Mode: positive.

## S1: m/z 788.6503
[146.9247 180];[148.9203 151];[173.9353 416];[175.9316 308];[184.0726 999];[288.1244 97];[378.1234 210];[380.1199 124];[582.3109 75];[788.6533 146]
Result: Level 3: PC O-37:1 | C45H90NO7P | [M+H]+. It comes off at 14.4 min.

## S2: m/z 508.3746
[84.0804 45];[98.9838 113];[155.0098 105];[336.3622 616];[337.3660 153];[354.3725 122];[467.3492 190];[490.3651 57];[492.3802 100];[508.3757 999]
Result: The ion is C26H55NO6P+. Class: Glycerophospholipids. (p = 0.99). It comes off at 14.5 min.

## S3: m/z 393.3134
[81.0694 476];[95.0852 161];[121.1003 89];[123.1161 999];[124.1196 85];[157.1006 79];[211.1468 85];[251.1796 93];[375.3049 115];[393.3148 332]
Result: Assigned ions: 375.3049 C28H39+, 123.1161 C9H15+, 95.0852 C7H11+, 81.0694 C6H9+. The ion is C28H41O+. Class: Steroids and steroid derivatives. (p = 0.97). It comes off at 15.0 min.
Ranked candidates for C28H44O3 [M+H-2H2O]+: 1alpha,25-dihydroxyvitamin D2, C=C1C(=CC=C2CCCC3(C)C2CCC3C(C)C=CC(C)C(C)(C)O)CC(O)CC1O: 0.18; 1alpha,24S-Dihydroxyvitamin D2, C=C1C(=CC=C2CCCC3(C)C2CCC3C(C)C=CC(C)(O)C(C)C)CC(O)CC1O: 0.09; 1,25-Dihydroxylumisterol(3), CC(C=CC(C)C(C)(C)O)C1CCC2C3=CC=C4CC(O)CC(O)C4(C)C3CCC21C: 0.04; none of these: 0.69

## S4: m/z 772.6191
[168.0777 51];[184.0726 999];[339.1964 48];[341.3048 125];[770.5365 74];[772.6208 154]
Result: Peaks explained: 341.3048 C21H41O3+, 184.0726 C5H15NO4P+, 168.0777 C5H15NO3P+. Level 3: PC O-36:2 | C44H86NO7P | [M+H]+. It comes off at 15.7 min.

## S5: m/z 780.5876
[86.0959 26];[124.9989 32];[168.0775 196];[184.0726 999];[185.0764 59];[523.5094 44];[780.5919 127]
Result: The ion is C45H83NO7P+. Class: Glycerophospholipids. (p = 0.99). It comes off at 16.0 min.

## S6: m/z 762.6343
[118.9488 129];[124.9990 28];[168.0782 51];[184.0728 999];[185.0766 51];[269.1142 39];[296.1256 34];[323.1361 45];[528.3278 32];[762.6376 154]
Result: Lipid: PC O-35:0 (C43H88NO7P, [M+H]+). Sum composition; the individual chains are not resolved. It comes off at 16.0 min.

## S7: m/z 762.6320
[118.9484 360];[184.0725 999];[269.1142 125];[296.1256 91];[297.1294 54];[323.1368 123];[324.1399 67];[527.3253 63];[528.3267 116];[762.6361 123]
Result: Fragments: 269.1142 C10H22O6P+, 184.0725 C5H15NO4P+. Level 3: PC O-35:0 | C43H88NO7P | [M+H]+. Only the total of carbons and double bonds is known. It comes off at 16.6 min.

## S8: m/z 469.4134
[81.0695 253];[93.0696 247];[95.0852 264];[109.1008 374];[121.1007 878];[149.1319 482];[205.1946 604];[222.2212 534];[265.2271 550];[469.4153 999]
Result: Likely formula C31H52N2O ([M+H]+, ion C31H53N2O+). (p = 0.98). It comes off at 17.2 min.
Ranked candidates for C31H52N2O [M+H]+: CC(C)=CCCC(C)(NC(=O)NC(C)(CCC=C(C)C)C1CC=C(C)CC1)C1CC=C(C)CC1: 0.12; C=C1CCCC2(C)CCC(C(C)C)C(NC(=O)NC3C(C(C)C)CCC4(C)CCCC(=C)C34)C12: 0.04; CC1=CCC(C(C)(C)NC(=O)NC(C)(C)C2CC=C(C)CCC=C(C)CC2)CCC(C)=CCC1: 0.04; none of these: 0.80

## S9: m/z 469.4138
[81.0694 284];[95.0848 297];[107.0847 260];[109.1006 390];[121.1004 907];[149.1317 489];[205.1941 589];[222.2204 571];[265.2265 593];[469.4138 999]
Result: Likely formula C31H52N2O ([M+H]+, ion C31H53N2O+). Class: Prenol lipids. (p = 0.98). It comes off at 17.8 min.
Ranked candidates for C31H52N2O [M+H]+: CC(C)=CCCC(C)(NC(=O)NC(C)(CCC=C(C)C)C1CC=C(C)CC1)C1CC=C(C)CC1: 0.12; C=C1CCCC2(C)CCC(C(C)C)C(NC(=O)NC3C(C(C)C)CCC4(C)CCCC(=C)C34)C12: 0.04; CC1=CCC(C(C)(C)NC(=O)NC(C)(C)C2CC=C(C)CCC=C(C)CC2)CCC(C)=CCC1: 0.04; none of these: 0.80

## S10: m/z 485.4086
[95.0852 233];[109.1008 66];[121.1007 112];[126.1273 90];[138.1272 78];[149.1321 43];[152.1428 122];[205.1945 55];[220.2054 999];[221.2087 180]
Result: Peaks explained: 220.2054 C15H26N+, 152.1428 C10H18N+, 138.1272 C9H16N+, 126.1273 C8H16N+, 109.1008 C8H13+, 95.0852 C7H11+. The ion is C31H53N2O2+. (p = 0.98). It comes off at 17.9 min.

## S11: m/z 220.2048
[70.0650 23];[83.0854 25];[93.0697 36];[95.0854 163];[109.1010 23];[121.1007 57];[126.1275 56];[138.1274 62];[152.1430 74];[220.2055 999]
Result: Assigned ions: 152.1430 C10H18N+, 95.0854 C7H11+. The ion is C15H26N+. (p = 0.99). It comes off at 17.9 min.

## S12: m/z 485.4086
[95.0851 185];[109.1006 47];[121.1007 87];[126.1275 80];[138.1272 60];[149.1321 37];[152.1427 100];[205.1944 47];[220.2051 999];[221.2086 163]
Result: The ion is C31H53N2O2+. Class: Prenol lipids. (p = 0.98). It comes off at 18.5 min.

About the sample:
Sample origin: Dictyonella (sponge)
Run details: material: frozen sponge tissue; setting: Solomon Islands; method: C18 reversed phase, positive ESI, Bruker ImpactII Qq-TOF; extract: dichloromethane-methanol (1:1)
Title: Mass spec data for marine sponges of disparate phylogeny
